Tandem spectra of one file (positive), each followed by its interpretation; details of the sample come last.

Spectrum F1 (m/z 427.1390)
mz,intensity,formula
118.0321,6,C4H8NOS+
134.0269,10,C4H8NO2S+
136.0618,100,C5H6N5+
137.0648,4,
144.0655,56,C6H10NO3+
160.0426,7,C6H10NO2S+
169.0317,7,C8H9O2S+
176.0376,6,C6H10NO3S+
178.0533,3,
186.0583,11,C8H12NO2S+
214.0533,3,
232.0637,6,C9H14NO4S+
256.0638,3,
274.0739,4,
ID: Likely formula C16H22N6O6S ([M+H]+, ion C16H23N6O6S+). (p = 0.96). tR 0.8 min.
Chance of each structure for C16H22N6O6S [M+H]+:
  CC(=O)NC(CCSCC1OC(n2cnc3c(N)ncnc32)C(O)C1O)C(=O)O (in silico), p=21%
  something else, p=79%

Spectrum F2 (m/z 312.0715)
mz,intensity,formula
152.0817,3,
182.0448,3,
216.0292,3,
220.0604,5,C11H10NO4+
234.0396,22,C11H8NO5+
248.0554,8,C12H10NO5+
258.0397,3,
266.0659,7,C12H12NO6+
266.1025,2,
276.0502,40,C13H10NO6+
277.0536,3,
293.1131,3,
294.0607,100,C13H12NO7+
295.0643,8,
ID: Best ion formula, uncertain: C13H14NO8+. (p = 0.83). tR 1.0 min.

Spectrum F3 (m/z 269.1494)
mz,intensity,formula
136.0757,50,C8H10NO+
164.1071,83,C10H14NO+
178.0863,86,C10H12NO2+
181.1334,22,C10H17N2O+
182.0812,57,C9H12NO3+
206.0810,16,C11H12NO3+
209.1286,17,C11H17N2O2+
211.1077,100,C10H15N2O3+
211.1440,19,C11H19N2O2+
223.1442,28,C12H19N2O2+
224.0918,32,C11H14NO4+
229.1183,24,C10H17N2O4+
251.1390,23,C13H19N2O3+
269.1495,80,C13H21N2O4+ (precursor)
ID: Best ion formula, uncertain: C13H21N2O4+. (p = 0.82). tR 1.3 min.

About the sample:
Sample origin: Actinobacteria bacterium OV450
Acquired on: Q Exactive
Medium: R2A
Extract: methanol-water (1:1)
Material: culture supernatant
Method: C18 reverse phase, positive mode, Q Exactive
Strain: Actinobacteria bacterium OV450
Data set: Populus trees 153 microbial isolates
